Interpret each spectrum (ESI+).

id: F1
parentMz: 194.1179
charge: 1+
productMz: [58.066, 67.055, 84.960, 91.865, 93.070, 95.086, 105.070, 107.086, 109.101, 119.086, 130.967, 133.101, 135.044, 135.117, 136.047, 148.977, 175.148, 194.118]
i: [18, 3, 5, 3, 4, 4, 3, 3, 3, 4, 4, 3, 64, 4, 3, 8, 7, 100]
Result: Ion formula C11H16NO2+; adduct and structure open. Eluted at 283 s.
Peaks:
m/z 194.118 C11H16NO2+ (precursor)
m/z 135.117 C10H15+
m/z 135.044 C8H7O2+
m/z 133.101 C10H13+
m/z 119.086 C9H11+
m/z 109.101 C8H13+
m/z 107.086 C8H11+
m/z 105.070 C8H9+
m/z 95.086 C7H11+
m/z 93.070 C7H9+
m/z 67.055 C5H7+
m/z 58.066 C3H8N+
Ranked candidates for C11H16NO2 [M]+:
(4-carboxyphenyl)methyl-trimethylazanium, C[N+](C)(C)Cc1ccc(C(=O)O)cc1 (0.30)
none of these (0.70)

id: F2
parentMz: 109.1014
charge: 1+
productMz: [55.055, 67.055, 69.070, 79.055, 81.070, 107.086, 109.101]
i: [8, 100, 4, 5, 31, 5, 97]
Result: Ion formula C8H13+; adduct and structure open. Eluted at 233 s.
Peaks:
m/z 109.101 C8H13+ (precursor)
m/z 81.070 C6H9+
m/z 79.055 C6H7+
m/z 69.070 C5H9+
m/z 67.055 C5H7+
m/z 55.055 C4H7+

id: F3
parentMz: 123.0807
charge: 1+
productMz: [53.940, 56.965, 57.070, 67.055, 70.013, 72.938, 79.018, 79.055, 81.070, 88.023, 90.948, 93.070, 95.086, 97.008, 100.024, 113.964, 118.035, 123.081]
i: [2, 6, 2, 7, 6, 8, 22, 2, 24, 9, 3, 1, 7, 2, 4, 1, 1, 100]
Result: Ion C8H11O+, likely [M+H]+ of C8H10O; structure open. Eluted at 249 s.
Peaks:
m/z 123.081 C8H11O+ (precursor)
m/z 95.086 C7H11+
m/z 93.070 C7H9+
m/z 81.070 C6H9+
m/z 79.055 C6H7+
m/z 79.018 C5H3O+
m/z 67.055 C5H7+
m/z 57.070 C4H9+

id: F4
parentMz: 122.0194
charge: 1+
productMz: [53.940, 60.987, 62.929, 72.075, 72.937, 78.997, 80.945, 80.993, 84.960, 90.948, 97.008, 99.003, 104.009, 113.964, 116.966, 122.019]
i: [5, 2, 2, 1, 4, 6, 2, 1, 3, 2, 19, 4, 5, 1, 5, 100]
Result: Not annotated. Eluted at 84 s.

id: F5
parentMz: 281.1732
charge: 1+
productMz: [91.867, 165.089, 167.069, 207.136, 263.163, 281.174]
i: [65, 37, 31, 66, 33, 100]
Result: Unassigned. Eluted at 277 s.

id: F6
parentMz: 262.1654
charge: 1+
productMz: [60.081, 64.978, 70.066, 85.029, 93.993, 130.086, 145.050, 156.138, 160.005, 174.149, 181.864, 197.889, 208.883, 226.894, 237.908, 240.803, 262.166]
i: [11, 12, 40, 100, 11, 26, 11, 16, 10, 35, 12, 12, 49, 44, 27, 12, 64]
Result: acylcarnitine; CAR 5:0;O; C12H23NO5; [M+H]+. Eluted at 28 s.
Peaks:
m/z 262.166 C12H24NO5+ (precursor)
m/z 174.149 C9H20NO2+
m/z 156.138 C9H18NO+
m/z 145.050 C6H9O4+
m/z 130.086 C6H12NO2+
m/z 93.993 C4NO2+
m/z 85.029 C4H5O2+
m/z 70.066 C4H8N+
m/z 60.081 C3H10N+

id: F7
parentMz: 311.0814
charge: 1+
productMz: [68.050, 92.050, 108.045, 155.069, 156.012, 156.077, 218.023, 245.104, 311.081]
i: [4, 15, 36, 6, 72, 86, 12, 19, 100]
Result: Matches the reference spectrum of Sulfadimethoxine. Formula C12H14N4O4S, ion [M+H]+, structure COc1cc(NS(=O)(=O)c2ccc(N)cc2)nc(OC)n1. Alternative with the same formula: Sulfadoxine (COc1ncnc(NS(=O)(=O)c2ccc(N)cc2)c1OC). Eluted at 218 s.
Peaks:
m/z 311.081 C12H15N4O4S+ (precursor)
m/z 245.104 C12H13N4O2+
m/z 218.023 C6H8N3O4S+
m/z 156.077 C6H10N3O2+
m/z 156.012 C6H6NO2S+
m/z 108.045 C6H6NO+
m/z 92.050 C6H6N+

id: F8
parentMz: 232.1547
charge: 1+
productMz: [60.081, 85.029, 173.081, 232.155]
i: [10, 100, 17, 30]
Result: Lipid: CAR 4:0 (C11H21NO4, [M+H]+). Eluted at 38 s.
Peaks:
m/z 232.155 C11H22NO4+ (precursor)
m/z 173.081 C8H13O4+
m/z 85.029 C4H5O2+
m/z 60.081 C3H10N+

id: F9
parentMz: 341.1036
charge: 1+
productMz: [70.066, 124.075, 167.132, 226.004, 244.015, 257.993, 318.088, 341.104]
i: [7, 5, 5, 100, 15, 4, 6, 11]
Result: Unassigned. Eluted at 158 s.

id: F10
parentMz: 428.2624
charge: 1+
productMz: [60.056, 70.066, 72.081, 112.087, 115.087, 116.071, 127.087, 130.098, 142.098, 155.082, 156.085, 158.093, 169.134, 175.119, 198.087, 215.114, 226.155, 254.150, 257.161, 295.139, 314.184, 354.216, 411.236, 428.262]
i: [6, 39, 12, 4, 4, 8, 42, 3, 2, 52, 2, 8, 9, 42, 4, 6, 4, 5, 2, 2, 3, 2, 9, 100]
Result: Ion C18H34N7O5+, likely [M+H]+ of C18H33N7O5; structure open. Eluted at 133 s.
Peaks:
m/z 428.262 C18H34N7O5+ (precursor)
m/z 411.236 C18H31N6O5+
m/z 257.161 C11H21N4O3+
m/z 254.150 C12H20N3O3+
m/z 226.155 C11H20N3O2+
m/z 215.114 C8H15N4O3+
m/z 198.087 C8H12N3O3+
m/z 175.119 C6H15N4O2+
m/z 169.134 C9H17N2O+
m/z 158.093 C6H12N3O2+
m/z 155.082 C7H11N2O2+
m/z 142.098 C6H12N3O+
m/z 130.098 C5H12N3O+
m/z 127.087 C6H11N2O+
m/z 116.071 C5H10NO2+
m/z 115.087 C5H11N2O+
m/z 112.087 C5H10N3+
m/z 72.081 C4H10N+
m/z 70.066 C4H8N+

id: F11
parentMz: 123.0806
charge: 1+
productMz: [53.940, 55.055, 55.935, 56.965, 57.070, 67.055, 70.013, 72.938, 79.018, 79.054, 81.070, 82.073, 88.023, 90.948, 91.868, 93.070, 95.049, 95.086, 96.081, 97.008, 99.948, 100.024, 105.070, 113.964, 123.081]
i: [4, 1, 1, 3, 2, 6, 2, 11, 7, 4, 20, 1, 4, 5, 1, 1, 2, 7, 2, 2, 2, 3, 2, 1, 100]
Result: Ion C8H11O+, likely [M+H]+ of C8H10O; structure open. Eluted at 204 s.
Peaks:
m/z 123.081 C8H11O+ (precursor)
m/z 105.070 C8H9+
m/z 95.086 C7H11+
m/z 95.049 C6H7O+
m/z 93.070 C7H9+
m/z 81.070 C6H9+
m/z 79.054 C6H7+
m/z 79.018 C5H3O+
m/z 67.055 C5H7+
m/z 57.070 C4H9+
m/z 55.055 C4H7+

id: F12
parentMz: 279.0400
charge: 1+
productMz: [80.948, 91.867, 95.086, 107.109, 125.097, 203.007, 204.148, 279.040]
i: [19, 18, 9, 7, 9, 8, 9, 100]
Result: No confident match or formula. Eluted at 248 s.

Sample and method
Species: Pseudomonas psychrophila
MS platform: Q Exactive
Preparation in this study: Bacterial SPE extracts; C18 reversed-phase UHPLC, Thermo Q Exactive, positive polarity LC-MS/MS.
Method: C18 RP, positive, Q Exactive
Data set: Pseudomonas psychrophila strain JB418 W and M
Keywords: bacteria, cheese culture
MassIVE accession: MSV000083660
